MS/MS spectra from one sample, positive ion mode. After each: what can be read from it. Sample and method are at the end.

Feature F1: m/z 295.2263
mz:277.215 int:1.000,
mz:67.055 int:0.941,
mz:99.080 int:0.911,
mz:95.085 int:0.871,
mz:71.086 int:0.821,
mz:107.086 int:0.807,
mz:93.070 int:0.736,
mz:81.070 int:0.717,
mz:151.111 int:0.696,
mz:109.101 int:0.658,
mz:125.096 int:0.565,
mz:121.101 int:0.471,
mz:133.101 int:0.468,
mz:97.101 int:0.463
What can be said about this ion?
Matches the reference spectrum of FA 18:3;O: C18H30O3, ion [M+H]+. RT 3.4 min.
Peak assignments: 277.215 = C18H29O2+ loss of H2O; 151.111 = C10H15O+ loss of C8H16O2; 125.096 = C8H13O+ loss of C10H18O2; 109.101 = C8H13+ loss of C10H18O3; 107.086 = C8H11+ loss of C10H20O3; 99.080 = C6H11O+ loss of C12H20O2; 97.101 = C7H13+ loss of C11H18O3; 95.085 = C7H11+; 93.070 = C7H9+; 81.070 = C6H9+; 71.086 = C5H11+; 67.055 = C5H7+

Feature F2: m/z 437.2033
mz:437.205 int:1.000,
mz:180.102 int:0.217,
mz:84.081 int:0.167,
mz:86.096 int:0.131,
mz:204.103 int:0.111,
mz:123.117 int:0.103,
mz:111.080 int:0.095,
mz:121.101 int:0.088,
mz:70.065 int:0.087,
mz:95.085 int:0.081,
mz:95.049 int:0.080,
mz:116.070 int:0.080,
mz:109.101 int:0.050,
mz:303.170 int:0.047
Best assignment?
C23H30N2NaO5+; most likely C23H30N2O5 as [M+Na]+. No structure assigned. This ion alone may not settle the call. RT 2.8 min.
Peak assignments: 437.205 = precursor; 204.103 = C12H14NO2+; 180.102 = C10H14NO2+; 123.117 = C9H15+; 116.070 = C5H10NO2+; 111.080 = C7H11O+; 109.101 = C8H13+; 95.085 = C7H11+; 95.049 = C6H7O+; 86.096 = C5H12N+; 84.081 = C5H10N+; 70.065 = C4H8N+

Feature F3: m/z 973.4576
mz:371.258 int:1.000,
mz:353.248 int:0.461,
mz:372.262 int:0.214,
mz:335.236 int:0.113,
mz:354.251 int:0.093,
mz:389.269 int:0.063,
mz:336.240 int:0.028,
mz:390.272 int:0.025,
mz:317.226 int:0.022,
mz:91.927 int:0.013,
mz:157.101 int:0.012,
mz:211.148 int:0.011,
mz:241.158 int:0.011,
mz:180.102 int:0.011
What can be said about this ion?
The ion is C48H77O16S2+. This ion alone may not settle the call. RT 3.6 min.
Peak assignments: 389.269 = C24H37O4+; 371.258 = C24H35O3+; 353.248 = C24H33O2+; 335.236 = C24H31O+

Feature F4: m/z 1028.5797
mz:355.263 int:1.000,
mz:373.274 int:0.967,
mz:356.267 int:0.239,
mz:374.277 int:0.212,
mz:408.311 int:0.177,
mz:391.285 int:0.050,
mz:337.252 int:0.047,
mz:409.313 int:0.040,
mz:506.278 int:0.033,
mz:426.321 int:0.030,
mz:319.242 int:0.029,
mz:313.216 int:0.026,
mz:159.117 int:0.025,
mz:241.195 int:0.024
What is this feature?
Unknown. RT 3.7 min.

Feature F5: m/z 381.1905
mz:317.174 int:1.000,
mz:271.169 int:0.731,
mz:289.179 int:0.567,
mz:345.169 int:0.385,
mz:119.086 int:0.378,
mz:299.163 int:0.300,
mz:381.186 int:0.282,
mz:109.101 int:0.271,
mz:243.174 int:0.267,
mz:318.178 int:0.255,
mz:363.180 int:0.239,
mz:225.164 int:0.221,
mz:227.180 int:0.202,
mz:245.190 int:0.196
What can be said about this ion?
Level 4: C20H29O7+. RT 2.1 min.
Peak assignments: 363.180 = C20H27O6+ loss of H2O; 345.169 = C20H25O5+ loss of 2 H2O; 317.174 = C19H25O4+ loss of CH2O2 + H2O; 299.163 = C19H23O3+ loss of CH6O4; 289.179 = C18H25O3+ loss of C2H4O4; 271.169 = C18H23O2+ loss of C2H6O5; 245.190 = C17H25O+ loss of C3H4O6; 243.174 = C17H23O+ loss of C3H6O6; 227.180 = C17H23+ loss of C3H6O7; 225.164 = C17H21+ loss of C3H8O7; 119.086 = C9H11+; 109.101 = C8H13+

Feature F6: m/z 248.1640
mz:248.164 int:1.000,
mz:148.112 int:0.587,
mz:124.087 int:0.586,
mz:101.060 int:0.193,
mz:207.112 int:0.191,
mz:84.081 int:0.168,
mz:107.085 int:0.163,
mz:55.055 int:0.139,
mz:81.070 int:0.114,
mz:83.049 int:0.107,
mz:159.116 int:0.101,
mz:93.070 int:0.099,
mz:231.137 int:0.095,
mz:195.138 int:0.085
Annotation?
The ion is C15H22NO2+. RT 2.3 min.
Peak assignments: 248.164 = precursor; 231.137 = C15H19O2+ loss of NH3; 195.138 = C12H19O2+ loss of C3H3N; 159.116 = C12H15+ loss of C3H7NO2; 148.112 = C10H14N+ loss of C5H8O2; 107.085 = C8H11+ loss of C7H11NO2; 101.060 = C5H9O2+ loss of C10H13N; 93.070 = C7H9+ loss of C8H13NO2; 84.081 = C5H10N+ loss of C10H12O2; 83.049 = C5H7O+ loss of C10H15NO; 81.070 = C6H9+ loss of C9H13NO2; 55.055 = C4H7+ loss of C11H15NO2

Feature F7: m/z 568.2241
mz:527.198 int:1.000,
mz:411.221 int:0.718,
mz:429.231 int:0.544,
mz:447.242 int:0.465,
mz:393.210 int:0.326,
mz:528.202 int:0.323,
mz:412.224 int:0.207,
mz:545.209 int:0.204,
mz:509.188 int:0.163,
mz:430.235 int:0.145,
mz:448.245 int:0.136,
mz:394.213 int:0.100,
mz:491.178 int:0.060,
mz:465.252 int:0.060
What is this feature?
Unassigned. RT 3.7 min.

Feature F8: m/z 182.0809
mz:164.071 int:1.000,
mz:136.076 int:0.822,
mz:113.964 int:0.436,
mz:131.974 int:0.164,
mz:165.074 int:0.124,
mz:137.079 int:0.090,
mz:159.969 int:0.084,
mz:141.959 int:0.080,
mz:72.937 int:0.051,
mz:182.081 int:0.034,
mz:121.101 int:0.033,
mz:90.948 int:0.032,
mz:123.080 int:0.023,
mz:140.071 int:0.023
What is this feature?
C9H12NO3+; most likely C9H11NO3 as [M+H]+. No structure assigned. RT 2.6 min.
Peak assignments: 182.081 = precursor; 164.071 = C9H10NO2+ loss of H2O; 136.076 = C8H10NO+ loss of CH2O2

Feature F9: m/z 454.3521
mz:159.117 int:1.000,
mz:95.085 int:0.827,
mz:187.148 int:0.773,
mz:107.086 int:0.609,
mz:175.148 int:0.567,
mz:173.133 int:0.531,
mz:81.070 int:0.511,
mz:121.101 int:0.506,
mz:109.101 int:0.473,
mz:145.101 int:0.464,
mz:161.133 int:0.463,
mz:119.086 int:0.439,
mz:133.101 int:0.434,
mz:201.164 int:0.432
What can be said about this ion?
Best ion formula, uncertain: C26H48NO5+. RT 4.3 min.
Candidates for C26H44O5 [M+NH4]+, with the chance of each: 9% CCC1C(O)C2C3CCC(C(C)CCC(=O)O)C3(C)CC(O)C2C2(C)CCC(O)CC12; 7% CCOC(=O)CCC(C)C1CCC2C3C(O)C(O)C4CC(O)CCC4(C)C3CCC12C; 84% not listed
Peak assignments: 201.164 = C15H21+; 187.148 = C14H19+; 175.148 = C13H19+; 173.133 = C13H17+; 161.133 = C12H17+; 159.117 = C12H15+; 145.101 = C11H13+; 119.086 = C9H11+; 109.101 = C8H13+; 107.086 = C8H11+; 95.085 = C7H11+; 81.070 = C6H9+

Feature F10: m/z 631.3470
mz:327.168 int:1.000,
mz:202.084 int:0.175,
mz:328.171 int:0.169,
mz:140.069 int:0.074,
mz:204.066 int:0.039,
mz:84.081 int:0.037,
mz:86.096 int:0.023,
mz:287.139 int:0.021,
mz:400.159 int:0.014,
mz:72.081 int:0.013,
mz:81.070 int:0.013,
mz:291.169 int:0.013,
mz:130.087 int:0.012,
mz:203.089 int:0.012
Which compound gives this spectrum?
Unassigned. RT 3.3 min.

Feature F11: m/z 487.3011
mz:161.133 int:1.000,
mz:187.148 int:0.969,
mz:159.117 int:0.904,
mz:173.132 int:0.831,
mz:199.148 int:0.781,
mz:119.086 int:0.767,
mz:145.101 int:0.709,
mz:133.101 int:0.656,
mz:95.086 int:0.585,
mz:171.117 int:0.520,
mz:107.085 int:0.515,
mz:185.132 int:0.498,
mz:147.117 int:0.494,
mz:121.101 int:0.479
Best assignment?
Best ion formula, uncertain: C27H44NaO6+. This ion alone may not settle the call. RT 4.1 min.
Peak assignments: 199.148 = C15H19+; 187.148 = C14H19+; 185.132 = C14H17+; 173.132 = C13H17+; 171.117 = C13H15+; 161.133 = C12H17+; 159.117 = C12H15+; 147.117 = C11H15+; 145.101 = C11H13+; 119.086 = C9H11+; 107.085 = C8H11+; 95.086 = C7H11+

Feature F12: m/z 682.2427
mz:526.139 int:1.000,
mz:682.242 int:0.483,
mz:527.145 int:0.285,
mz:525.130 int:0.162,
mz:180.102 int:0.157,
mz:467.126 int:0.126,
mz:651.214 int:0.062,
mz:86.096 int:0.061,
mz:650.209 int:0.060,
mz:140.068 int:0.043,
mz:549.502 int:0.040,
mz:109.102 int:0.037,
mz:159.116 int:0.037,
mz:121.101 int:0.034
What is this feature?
No confident match or formula. RT 4.1 min.

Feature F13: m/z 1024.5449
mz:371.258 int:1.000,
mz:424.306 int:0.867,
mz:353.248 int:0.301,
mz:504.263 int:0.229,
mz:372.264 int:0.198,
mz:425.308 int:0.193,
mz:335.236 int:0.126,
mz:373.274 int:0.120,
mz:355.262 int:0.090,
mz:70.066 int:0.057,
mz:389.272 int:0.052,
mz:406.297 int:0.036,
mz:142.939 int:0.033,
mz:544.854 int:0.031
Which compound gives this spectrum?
No annotation. RT 3.6 min.

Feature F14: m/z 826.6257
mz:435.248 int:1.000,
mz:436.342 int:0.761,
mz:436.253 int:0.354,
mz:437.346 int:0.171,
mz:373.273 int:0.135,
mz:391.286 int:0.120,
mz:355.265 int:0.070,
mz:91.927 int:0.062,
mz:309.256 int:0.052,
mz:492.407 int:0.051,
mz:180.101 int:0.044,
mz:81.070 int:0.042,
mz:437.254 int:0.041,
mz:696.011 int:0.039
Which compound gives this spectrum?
Unknown. RT 4.8 min.

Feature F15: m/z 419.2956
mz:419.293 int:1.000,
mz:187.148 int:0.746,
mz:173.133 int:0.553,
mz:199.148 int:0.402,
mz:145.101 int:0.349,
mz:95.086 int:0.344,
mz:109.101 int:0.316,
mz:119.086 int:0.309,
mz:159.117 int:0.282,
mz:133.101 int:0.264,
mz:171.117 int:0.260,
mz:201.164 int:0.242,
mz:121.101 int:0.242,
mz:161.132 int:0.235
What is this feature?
The ion is C29H39O2+. RT 4.7 min.
Peak assignments: 419.293 = precursor; 201.164 = C15H21+; 199.148 = C15H19+; 187.148 = C14H19+; 173.133 = C13H17+; 171.117 = C13H15+; 161.132 = C12H17+; 159.117 = C12H15+; 145.101 = C11H13+; 119.086 = C9H11+; 109.101 = C8H13+; 95.086 = C7H11+

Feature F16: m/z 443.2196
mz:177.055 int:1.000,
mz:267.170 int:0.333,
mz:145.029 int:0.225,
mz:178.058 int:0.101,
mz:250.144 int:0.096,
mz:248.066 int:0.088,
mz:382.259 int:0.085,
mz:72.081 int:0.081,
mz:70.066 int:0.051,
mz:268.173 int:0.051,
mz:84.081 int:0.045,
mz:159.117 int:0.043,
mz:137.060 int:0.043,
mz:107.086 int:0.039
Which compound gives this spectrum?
The ion is C24H31N2O6+. RT 3.0 min.
Peak assignments: 267.170 = C14H23N2O3+ loss of C10H8O3; 250.144 = C14H20NO3+ loss of C10H11NO3; 177.055 = C10H9O3+; 159.117 = C12H15+; 145.029 = C9H5O2+; 137.060 = C8H9O2+; 84.081 = C5H10N+; 72.081 = C4H10N+; 70.066 = C4H8N+

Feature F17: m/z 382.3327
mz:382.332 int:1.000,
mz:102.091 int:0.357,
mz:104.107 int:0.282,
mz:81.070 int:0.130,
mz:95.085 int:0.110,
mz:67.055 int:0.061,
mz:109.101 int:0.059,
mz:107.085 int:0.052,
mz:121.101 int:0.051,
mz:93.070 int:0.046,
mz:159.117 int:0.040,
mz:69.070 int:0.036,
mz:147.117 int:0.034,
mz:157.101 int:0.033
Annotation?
The ion is C23H44NO3+. RT 4.8 min.
Peak assignments: 382.332 = precursor; 159.117 = C12H15+; 157.101 = C12H13+; 147.117 = C11H15+; 109.101 = C8H13+; 107.085 = C8H11+; 104.107 = C5H14NO+; 102.091 = C5H12NO+; 95.085 = C7H11+; 93.070 = C7H9+; 81.070 = C6H9+; 69.070 = C5H9+; 67.055 = C5H7+

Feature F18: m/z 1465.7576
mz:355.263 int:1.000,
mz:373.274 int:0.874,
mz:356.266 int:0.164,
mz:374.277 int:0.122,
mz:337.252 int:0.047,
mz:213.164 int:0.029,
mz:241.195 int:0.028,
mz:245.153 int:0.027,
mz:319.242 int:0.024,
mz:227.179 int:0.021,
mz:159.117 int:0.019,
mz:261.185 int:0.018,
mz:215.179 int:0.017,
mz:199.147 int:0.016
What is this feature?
No confident match or formula. RT 3.7 min.

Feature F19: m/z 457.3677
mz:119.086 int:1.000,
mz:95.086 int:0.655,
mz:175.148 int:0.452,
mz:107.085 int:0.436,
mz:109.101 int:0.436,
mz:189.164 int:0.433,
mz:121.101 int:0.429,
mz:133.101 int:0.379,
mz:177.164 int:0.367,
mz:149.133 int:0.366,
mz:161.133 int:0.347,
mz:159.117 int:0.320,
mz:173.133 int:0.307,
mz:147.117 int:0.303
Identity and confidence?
C30H49O3+; most likely C30H48O3 as [M+H]+. No structure assigned. RT 4.9 min.
Peak assignments: 189.164 = C14H21+; 177.164 = C13H21+; 175.148 = C13H19+; 173.133 = C13H17+; 161.133 = C12H17+; 159.117 = C12H15+; 149.133 = C11H17+; 147.117 = C11H15+; 119.086 = C9H11+; 109.101 = C8H13+; 107.085 = C8H11+; 95.086 = C7H11+

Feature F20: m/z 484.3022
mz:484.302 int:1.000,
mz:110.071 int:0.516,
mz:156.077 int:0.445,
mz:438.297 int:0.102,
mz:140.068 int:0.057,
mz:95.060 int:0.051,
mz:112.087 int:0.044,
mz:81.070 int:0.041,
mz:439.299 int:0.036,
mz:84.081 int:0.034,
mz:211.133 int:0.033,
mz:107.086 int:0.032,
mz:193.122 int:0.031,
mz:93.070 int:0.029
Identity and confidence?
C24H42N3O7+; most likely C24H41N3O7 as [M+H]+. No structure assigned. RT 3.0 min.
Candidates for C24H41N3O7 [M+H]+, with the chance of each: 11% CC(CCCCCCCCCC(=O)NC(Cc1cnc[nH]1)C(=O)O)OC1OC(C)C(O)CC1O (in silico); 89% not listed
Peak assignments: 484.302 = precursor; 438.297 = C23H40N3O5+ loss of CH2O2; 211.133 = C12H19O3+; 193.122 = C12H17O2+; 156.077 = C6H10N3O2+; 112.087 = C5H10N3+; 110.071 = C5H8N3+; 107.086 = C8H11+; 95.060 = C5H7N2+; 93.070 = C7H9+; 84.081 = C5H10N+; 81.070 = C6H9+

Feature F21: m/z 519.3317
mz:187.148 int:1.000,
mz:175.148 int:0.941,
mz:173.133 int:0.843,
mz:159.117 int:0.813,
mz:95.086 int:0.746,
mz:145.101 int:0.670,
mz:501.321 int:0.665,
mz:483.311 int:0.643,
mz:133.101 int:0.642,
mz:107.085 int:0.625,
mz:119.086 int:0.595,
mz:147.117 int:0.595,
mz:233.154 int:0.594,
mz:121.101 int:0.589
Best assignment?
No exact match. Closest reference: 9-acetyl-17-hydroxy-10,14-dimethyl-20-oxahexacyclo[11.9.0.0<2,10>.0<4,9>.0<14, 19>.0<19,21>]docosane, CC(=O)C12CCCCC1CC1C3CC4OC45CC(O)CCC5(C)C3CCC12C ([M+H]+ 387.2894), shifted by +132.0423 (+C5H8O4). So [M+H]+ of C30H46O7. Treat the relationship as a lead only. RT 3.8 min.
Peak assignments: 501.321 = C30H45O6+ loss of H2O; 483.311 = C30H43O5+ loss of 2 H2O; 187.148 = C14H19+; 175.148 = C13H19+; 173.133 = C13H17+; 159.117 = C12H15+; 147.117 = C11H15+; 145.101 = C11H13+; 119.086 = C9H11+; 107.085 = C8H11+; 95.086 = C7H11+

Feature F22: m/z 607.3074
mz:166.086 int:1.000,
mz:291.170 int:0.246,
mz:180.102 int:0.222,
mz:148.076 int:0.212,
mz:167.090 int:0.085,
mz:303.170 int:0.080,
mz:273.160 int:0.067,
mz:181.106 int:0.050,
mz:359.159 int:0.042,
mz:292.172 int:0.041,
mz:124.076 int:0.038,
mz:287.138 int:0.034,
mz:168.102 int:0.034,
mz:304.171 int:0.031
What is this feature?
C33H43N4O7+; most likely C33H42N4O7 as [M+H]+. No structure assigned. Class: Tetrapyrroles and derivatives. RT 3.8 min.
Peak assignments: 359.159 = C19H23N2O5+; 303.170 = C17H23N2O3+; 291.170 = C16H23N2O3+; 273.160 = C16H21N2O2+; 180.102 = C10H14NO2+; 166.086 = C9H12NO2+; 148.076 = C9H10NO+

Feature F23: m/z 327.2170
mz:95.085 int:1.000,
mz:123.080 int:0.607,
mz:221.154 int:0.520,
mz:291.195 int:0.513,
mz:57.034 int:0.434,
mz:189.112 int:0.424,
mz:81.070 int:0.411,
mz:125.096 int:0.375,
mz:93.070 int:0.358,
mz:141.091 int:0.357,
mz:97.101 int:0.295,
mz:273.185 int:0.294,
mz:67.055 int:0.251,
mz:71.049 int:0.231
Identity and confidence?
The ion is best explained as C18H31O5+. RT 2.5 min.
Peak assignments: 291.195 = C18H27O3+ loss of 2 H2O; 273.185 = C18H25O2+ loss of 3 H2O; 221.154 = C14H21O2+ loss of C4H10O3; 189.112 = C9H17O4+ loss of C9H14O; 141.091 = C8H13O2+ loss of C10H18O3; 125.096 = C8H13O+; 123.080 = C8H11O+; 97.101 = C7H13+; 95.085 = C7H11+; 93.070 = C7H9+; 81.070 = C6H9+; 71.049 = C4H7O+; 67.055 = C5H7+; 57.034 = C3H5O+

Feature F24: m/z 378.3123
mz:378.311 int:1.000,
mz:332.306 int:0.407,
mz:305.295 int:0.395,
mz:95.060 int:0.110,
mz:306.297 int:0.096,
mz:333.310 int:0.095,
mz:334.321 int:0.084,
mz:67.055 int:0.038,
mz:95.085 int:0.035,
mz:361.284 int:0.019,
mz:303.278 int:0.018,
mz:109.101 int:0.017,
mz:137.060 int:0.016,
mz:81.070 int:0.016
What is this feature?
C22H40N3O2+; most likely C22H39N3O2 as [M+H]+. No structure assigned. RT 4.6 min.
Candidates for C22H39N3O2 [M+H]+, with the chance of each: 19% CCCCCCCCCCCCCCCC1NC(C(=O)O)Cc2[nH]cnc21 (in silico); 81% not listed
Peak assignments: 378.311 = precursor; 361.284 = C22H37N2O2+ loss of NH3; 334.321 = C21H40N3+ loss of CO2; 332.306 = C21H38N3+ loss of CH2O2; 305.295 = C20H37N2+ loss of C2H3NO2; 303.278 = C20H35N2+ loss of C2H5NO2; 109.101 = C8H13+; 95.085 = C7H11+; 95.060 = C5H7N2+; 67.055 = C5H7+

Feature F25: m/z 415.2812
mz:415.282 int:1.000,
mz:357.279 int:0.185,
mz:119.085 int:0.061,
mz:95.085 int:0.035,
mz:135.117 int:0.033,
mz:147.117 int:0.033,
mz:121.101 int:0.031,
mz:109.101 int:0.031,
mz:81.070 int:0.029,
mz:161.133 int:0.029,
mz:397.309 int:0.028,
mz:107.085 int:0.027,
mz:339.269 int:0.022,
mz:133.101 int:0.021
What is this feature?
The ion is C24H40NaO4+. RT 5.0 min.
Peak assignments: 415.282 = precursor; 357.279 = C24H37O2+ loss of H3NaO2; 339.269 = C24H35O+ loss of H5NaO3; 161.133 = C12H17+; 147.117 = C11H15+; 135.117 = C10H15+; 119.085 = C9H11+; 109.101 = C8H13+; 107.085 = C8H11+; 95.085 = C7H11+; 81.070 = C6H9+

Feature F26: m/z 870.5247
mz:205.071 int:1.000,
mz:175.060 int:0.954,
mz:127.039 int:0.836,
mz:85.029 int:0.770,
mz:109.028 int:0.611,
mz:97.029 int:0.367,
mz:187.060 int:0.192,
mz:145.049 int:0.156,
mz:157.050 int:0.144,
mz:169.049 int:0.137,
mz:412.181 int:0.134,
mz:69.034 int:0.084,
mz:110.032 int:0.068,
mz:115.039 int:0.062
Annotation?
C45H76NO15+; most likely C45H72O15 as [M+NH4]+. No structure assigned. RT 4.7 min.
Peak assignments: 412.181 = C16H30NO11+; 205.071 = C8H13O6+; 187.060 = C8H11O5+; 175.060 = C7H11O5+; 169.049 = C8H9O4+; 157.050 = C7H9O4+; 145.049 = C6H9O4+; 127.039 = C6H7O3+; 115.039 = C5H7O3+; 109.028 = C6H5O2+; 97.029 = C5H5O2+; 85.029 = C4H5O2+; 69.034 = C4H5O+

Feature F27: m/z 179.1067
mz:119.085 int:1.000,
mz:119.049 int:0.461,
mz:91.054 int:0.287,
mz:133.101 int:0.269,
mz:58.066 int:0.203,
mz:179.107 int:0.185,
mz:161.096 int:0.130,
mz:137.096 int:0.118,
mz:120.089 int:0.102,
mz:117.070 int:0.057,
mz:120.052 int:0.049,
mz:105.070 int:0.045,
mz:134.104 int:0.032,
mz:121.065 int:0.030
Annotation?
The ion is C11H15O2+. RT 2.3 min.
Peak assignments: 179.107 = precursor; 161.096 = C11H13O+ loss of H2O; 137.096 = C9H13O+ loss of C2H2O; 119.085 = C9H11+ loss of C2H4O2; 119.049 = C8H7O+ loss of C3H8O; 117.070 = C9H9+ loss of C2H6O2; 105.070 = C8H9+ loss of C3H6O2; 91.054 = C7H7+ loss of C4H8O2

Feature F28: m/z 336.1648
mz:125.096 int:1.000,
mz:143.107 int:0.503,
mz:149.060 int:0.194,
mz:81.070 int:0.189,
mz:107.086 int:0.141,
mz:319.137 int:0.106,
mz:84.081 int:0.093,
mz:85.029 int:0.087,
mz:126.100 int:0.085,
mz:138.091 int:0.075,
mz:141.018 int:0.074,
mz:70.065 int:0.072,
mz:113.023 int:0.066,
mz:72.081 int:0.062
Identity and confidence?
Best ion formula, uncertain: C14H26NO8+. This ion alone may not settle the call. RT 2.1 min.
Peak assignments: 149.060 = C9H9O2+ loss of C5H17NO6; 143.107 = C8H15O2+ loss of C6H11NO6; 141.018 = C6H5O4+ loss of C8H21NO4; 138.091 = C8H12NO+ loss of C6H14O7; 125.096 = C8H13O+; 113.023 = C5H5O3+; 107.086 = C8H11+; 85.029 = C4H5O2+; 84.081 = C5H10N+; 81.070 = C6H9+; 72.081 = C4H10N+; 70.065 = C4H8N+

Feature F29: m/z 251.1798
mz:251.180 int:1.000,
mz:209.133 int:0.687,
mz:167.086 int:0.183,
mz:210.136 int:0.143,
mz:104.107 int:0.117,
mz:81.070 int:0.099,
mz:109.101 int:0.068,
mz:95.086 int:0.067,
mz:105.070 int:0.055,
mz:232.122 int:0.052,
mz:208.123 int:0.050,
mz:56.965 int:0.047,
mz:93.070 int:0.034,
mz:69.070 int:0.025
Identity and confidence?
The ion is C19H23+. RT 3.5 min.
Peak assignments: 251.180 = precursor; 209.133 = C16H17+ loss of C3H6; 167.086 = C13H11+ loss of C6H12; 109.101 = C8H13+ loss of C11H10; 105.070 = C8H9+ loss of C11H14; 95.086 = C7H11+ loss of C12H12; 93.070 = C7H9+ loss of C12H14; 81.070 = C6H9+ loss of C13H14

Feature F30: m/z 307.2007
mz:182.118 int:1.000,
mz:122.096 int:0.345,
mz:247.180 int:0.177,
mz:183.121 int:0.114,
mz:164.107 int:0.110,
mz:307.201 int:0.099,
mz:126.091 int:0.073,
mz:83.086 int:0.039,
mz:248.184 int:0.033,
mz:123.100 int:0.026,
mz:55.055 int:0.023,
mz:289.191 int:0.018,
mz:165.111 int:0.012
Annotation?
Best ion formula, uncertain: C17H27N2O3+. RT 3.5 min.
Peak assignments: 307.201 = precursor; 247.180 = C15H23N2O+ loss of C2H4O2; 182.118 = C10H16NO2+ loss of C7H11NO; 164.107 = C10H14NO+ loss of C7H13NO2; 126.091 = C7H12NO+ loss of C10H15NO2; 122.096 = C8H12N+ loss of C9H15NO3

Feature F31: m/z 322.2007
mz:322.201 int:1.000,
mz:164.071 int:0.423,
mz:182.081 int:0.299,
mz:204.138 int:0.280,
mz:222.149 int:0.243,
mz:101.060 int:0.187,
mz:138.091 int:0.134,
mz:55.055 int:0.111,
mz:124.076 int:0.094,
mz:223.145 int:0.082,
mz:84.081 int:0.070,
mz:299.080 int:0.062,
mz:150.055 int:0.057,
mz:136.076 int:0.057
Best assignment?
The ion is C18H28NO4+. RT 2.3 min.
Peak assignments: 322.201 = precursor; 222.149 = C13H20NO2+ loss of C5H8O2; 204.138 = C13H18NO+ loss of C5H10O3; 182.081 = C9H12NO3+ loss of C9H16O; 164.071 = C9H10NO2+ loss of C9H18O2; 150.055 = C8H8NO2+ loss of C10H20O2; 138.091 = C8H12NO+ loss of C10H16O3; 136.076 = C8H10NO+ loss of C10H18O3; 124.076 = C7H10NO+ loss of C11H18O3; 101.060 = C5H9O2+; 84.081 = C5H10N+; 55.055 = C4H7+

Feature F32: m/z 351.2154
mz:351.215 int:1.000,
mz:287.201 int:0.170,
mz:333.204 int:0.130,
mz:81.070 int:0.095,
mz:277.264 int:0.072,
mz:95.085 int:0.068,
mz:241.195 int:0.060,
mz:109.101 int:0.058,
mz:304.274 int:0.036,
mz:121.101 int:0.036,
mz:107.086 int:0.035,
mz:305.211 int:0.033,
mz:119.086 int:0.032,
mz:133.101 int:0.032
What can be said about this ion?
C20H31O5+; most likely C20H30O5 as [M+H]+. No structure assigned. RT 4.1 min.
Peak assignments: 351.215 = precursor; 305.211 = C19H29O3+ loss of CH2O2; 287.201 = C19H27O2+ loss of CH2O2 + H2O; 241.195 = C18H25+ loss of C2H6O5; 119.086 = C9H11+; 109.101 = C8H13+; 107.086 = C8H11+; 95.085 = C7H11+; 81.070 = C6H9+

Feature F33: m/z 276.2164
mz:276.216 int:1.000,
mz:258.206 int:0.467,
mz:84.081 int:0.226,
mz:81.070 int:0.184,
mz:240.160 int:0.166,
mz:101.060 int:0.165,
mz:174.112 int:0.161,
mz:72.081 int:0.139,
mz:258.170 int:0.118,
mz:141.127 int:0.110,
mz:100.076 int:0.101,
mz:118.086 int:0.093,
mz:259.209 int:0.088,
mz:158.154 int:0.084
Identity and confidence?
C14H30NO4+; most likely C14H29NO4 as [M+H]+. No structure assigned. RT 2.2 min.
Peak assignments: 276.216 = precursor; 258.206 = C14H28NO3+ loss of H2O; 174.112 = C8H16NO3+ loss of C6H14O; 158.154 = C9H20NO+ loss of C5H10O3; 141.127 = C9H17O+ loss of C5H13NO3; 118.086 = C5H12NO2+ loss of C9H18O2; 101.060 = C5H9O2+ loss of C9H21NO2; 100.076 = C5H10NO+ loss of C9H20O3; 84.081 = C5H10N+ loss of C9H20O4; 81.070 = C6H9+ loss of C8H21NO4; 72.081 = C4H10N+

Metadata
Sample origin: Mus musculus
Instrument: Q Exactive
Preparation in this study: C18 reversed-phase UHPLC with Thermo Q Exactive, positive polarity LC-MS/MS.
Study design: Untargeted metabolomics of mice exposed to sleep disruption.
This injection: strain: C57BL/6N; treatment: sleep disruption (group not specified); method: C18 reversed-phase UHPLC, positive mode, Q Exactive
Project: ONR MouseStudy
Tags: Sleep disruption
Accession: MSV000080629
